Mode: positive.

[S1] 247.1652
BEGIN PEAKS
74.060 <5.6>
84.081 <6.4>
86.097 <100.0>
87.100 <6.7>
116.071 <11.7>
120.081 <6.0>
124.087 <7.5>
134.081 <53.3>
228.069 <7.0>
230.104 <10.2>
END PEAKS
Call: Likely formula C11H22N2O4 ([M+H]+, ion C11H23N2O4+). Likely class: Carboxylic acids and derivatives. Eluted at 1.0 min.
Peaks:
- 134.081 = C5H12NO3+
- 120.081 = C8H10N+
- 116.071 = C5H10NO2+
- 86.097 = C5H12N+
- 84.081 = C5H10N+
- 74.060 = C3H8NO+

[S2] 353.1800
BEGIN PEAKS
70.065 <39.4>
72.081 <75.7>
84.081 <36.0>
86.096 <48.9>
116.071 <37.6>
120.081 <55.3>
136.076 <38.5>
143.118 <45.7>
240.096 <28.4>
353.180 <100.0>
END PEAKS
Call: Likely formula C14H26N4O5 ([M+Na]+, ion C14H26N4NaO5+). Likely class: Polypeptides. Another ion of the same compound would help confirm this. Eluted at 1.2 min.
Peaks:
- 353.180 = precursor
- 240.096 = C8H15N3NaO4+
- 143.118 = C7H15N2O+
- 136.076 = C8H10NO+
- 120.081 = C8H10N+
- 116.071 = C5H10NO2+
- 86.096 = C5H12N+
- 84.081 = C5H10N+
- 72.081 = C4H10N+
- 70.065 = C4H8N+

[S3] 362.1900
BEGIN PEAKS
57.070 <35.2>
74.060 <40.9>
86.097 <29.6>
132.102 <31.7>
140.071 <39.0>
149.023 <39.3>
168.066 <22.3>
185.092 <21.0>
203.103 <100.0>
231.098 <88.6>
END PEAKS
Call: Likely formula C15H27N3O7 ([M+H]+, ion C15H28N3O7+). Eluted at 1.3 min.
Peaks:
- 231.098 = C9H15N2O5+
- 203.103 = C8H15N2O4+
- 185.092 = C8H13N2O3+
- 168.066 = C8H10NO3+
- 149.023 = C8H5O3+
- 140.071 = C7H10NO2+
- 132.102 = C6H14NO2+
- 86.097 = C5H12N+
- 74.060 = C3H8NO+
- 57.070 = C4H9+

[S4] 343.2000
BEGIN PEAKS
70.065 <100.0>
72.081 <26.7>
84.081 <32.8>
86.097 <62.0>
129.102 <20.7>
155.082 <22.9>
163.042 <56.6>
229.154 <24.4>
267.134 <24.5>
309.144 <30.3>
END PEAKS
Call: Likely formula C15H26N4O5 ([M+H]+, ion C15H27N4O5+). Eluted at 1.4 min.
Peaks:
- 267.134 = C13H19N2O4+ (loss of C2H8N2O)
- 229.154 = C11H21N2O3+
- 155.082 = C7H11N2O2+
- 129.102 = C6H13N2O+
- 86.097 = C5H12N+
- 84.081 = C5H10N+
- 72.081 = C4H10N+
- 70.065 = C4H8N+

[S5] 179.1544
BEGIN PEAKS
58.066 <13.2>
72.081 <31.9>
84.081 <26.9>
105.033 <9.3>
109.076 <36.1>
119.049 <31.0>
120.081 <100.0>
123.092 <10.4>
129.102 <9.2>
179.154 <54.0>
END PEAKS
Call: The ion is C11H19N2+. Eluted at 1.4 min.
Peaks:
- 179.154 = precursor
- 123.092 = C7H11N2+ (loss of C4H8)
- 120.081 = C8H10N+ (loss of C3H9N)
- 109.076 = C6H9N2+ (loss of C5H10)
- 84.081 = C5H10N+ (loss of C6H9N)
- 72.081 = C4H10N+
- 58.066 = C3H8N+

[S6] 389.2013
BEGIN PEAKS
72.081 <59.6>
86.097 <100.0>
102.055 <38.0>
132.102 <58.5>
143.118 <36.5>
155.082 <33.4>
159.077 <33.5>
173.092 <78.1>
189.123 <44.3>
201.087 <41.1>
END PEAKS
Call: Likely formula C16H28N4O7 ([M+H]+, ion C16H29N4O7+). Eluted at 1.4 min.
Peaks:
- 201.087 = C8H13N2O4+
- 189.123 = C8H17N2O3+
- 173.092 = C7H13N2O3+
- 159.077 = C6H11N2O3+
- 155.082 = C7H11N2O2+
- 143.118 = C7H15N2O+
- 132.102 = C6H14NO2+
- 102.055 = C4H8NO2+
- 86.097 = C5H12N+
- 72.081 = C4H10N+

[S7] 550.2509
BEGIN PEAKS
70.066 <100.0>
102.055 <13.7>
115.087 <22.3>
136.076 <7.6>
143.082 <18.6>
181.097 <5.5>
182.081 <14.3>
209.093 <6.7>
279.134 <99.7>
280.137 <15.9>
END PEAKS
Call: The ion is C25H36N5O9+. Eluted at 1.5 min.
Peaks:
- 279.134 = C14H19N2O4+
- 209.093 = C10H13N2O3+
- 182.081 = C9H12NO3+
- 181.097 = C9H13N2O2+
- 143.082 = C6H11N2O2+
- 136.076 = C8H10NO+
- 115.087 = C5H11N2O+
- 102.055 = C4H8NO2+
- 70.066 = C4H8N+

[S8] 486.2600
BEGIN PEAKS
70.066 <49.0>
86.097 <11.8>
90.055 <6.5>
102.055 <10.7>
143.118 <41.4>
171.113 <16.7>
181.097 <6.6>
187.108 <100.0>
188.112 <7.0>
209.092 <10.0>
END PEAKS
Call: The ion is C21H36N5O8+. Eluted at 1.5 min.
Peaks:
- 209.092 = C10H13N2O3+
- 187.108 = C8H15N2O3+
- 181.097 = C9H13N2O2+
- 171.113 = C8H15N2O2+
- 143.118 = C7H15N2O+
- 102.055 = C4H8NO2+
- 90.055 = C3H8NO2+
- 86.097 = C5H12N+
- 70.066 = C4H8N+

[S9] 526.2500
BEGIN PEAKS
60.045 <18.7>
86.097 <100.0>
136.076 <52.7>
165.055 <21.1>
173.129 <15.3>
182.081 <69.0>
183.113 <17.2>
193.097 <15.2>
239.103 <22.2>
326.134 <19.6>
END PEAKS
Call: Likely formula C23H35N5O9 ([M+H]+, ion C23H36N5O9+). Likely class: Polypeptides. Eluted at 1.5 min.
Peaks:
- 326.134 = C14H20N3O6+
- 239.103 = C11H15N2O4+
- 193.097 = C10H13N2O2+
- 183.113 = C9H15N2O2+
- 182.081 = C9H12NO3+
- 173.129 = C8H17N2O2+
- 165.055 = C9H9O3+
- 136.076 = C8H10NO+
- 86.097 = C5H12N+
- 60.045 = C2H6NO+
Ranked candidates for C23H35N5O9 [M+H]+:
- CC(C)CC(N)C(=O)NC(CO)C(=O)NC(CO)C(=O)NCC(=O)NC(Cc1ccc(O)cc1)C(=O)O (in silico) 21%
- something else 79%

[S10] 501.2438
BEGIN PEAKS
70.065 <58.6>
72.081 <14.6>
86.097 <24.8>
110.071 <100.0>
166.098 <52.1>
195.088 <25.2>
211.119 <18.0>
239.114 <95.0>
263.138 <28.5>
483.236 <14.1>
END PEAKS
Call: Likely formula C24H32N6O6 ([M+H]+, ion C24H33N6O6+). Likely class: Polypeptides. Eluted at 1.7 min.
Peaks:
- 483.236 = C24H31N6O5+ (loss of H2O)
- 263.138 = C14H19N2O3+
- 239.114 = C10H15N4O3+
- 195.088 = C8H11N4O2+
- 166.098 = C8H12N3O+
- 110.071 = C5H8N3+
- 86.097 = C5H12N+
- 72.081 = C4H10N+
- 70.065 = C4H8N+
Ranked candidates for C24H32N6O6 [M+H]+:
- CC(O)C(NC(=O)C(N)Cc1cnc[nH]1)C(=O)N1CCCC1C(=O)NC(Cc1ccccc1)C(=O)O (in silico) 21%
- something else 79%

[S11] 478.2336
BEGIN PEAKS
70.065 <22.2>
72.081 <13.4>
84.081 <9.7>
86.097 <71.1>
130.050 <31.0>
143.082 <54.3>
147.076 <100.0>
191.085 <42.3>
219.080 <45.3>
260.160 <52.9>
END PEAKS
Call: Likely formula C19H35N5O7S ([M+H]+, ion C19H36N5O7S+). Likely class: Polypeptides. Eluted at 1.7 min.
Peaks:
- 260.160 = C11H22N3O4+
- 147.076 = C5H11N2O3+
- 143.082 = C6H11N2O2+
- 130.050 = C5H8NO3+
- 86.097 = C5H12N+
- 84.081 = C5H10N+
- 72.081 = C4H10N+
- 70.065 = C4H8N+

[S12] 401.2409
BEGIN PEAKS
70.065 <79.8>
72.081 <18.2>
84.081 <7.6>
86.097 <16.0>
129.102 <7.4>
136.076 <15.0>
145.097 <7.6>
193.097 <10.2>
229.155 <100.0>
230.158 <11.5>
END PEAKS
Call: Likely formula C18H32N4O6 ([M+H]+, ion C18H33N4O6+). Eluted at 1.7 min.
Peaks:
- 229.155 = C11H21N2O3+
- 193.097 = C10H13N2O2+
- 145.097 = C6H13N2O2+
- 136.076 = C8H10NO+
- 129.102 = C6H13N2O+
- 86.097 = C5H12N+
- 84.081 = C5H10N+
- 72.081 = C4H10N+
- 70.065 = C4H8N+

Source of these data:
Source: Rattus norvegicus
Acquired on: Q Exactive
Preparation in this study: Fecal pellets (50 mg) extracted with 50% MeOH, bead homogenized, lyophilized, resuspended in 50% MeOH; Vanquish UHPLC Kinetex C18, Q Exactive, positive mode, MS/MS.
Material: feces
Dataset: ONR RatStudy
Keywords: Sleep Deprivation
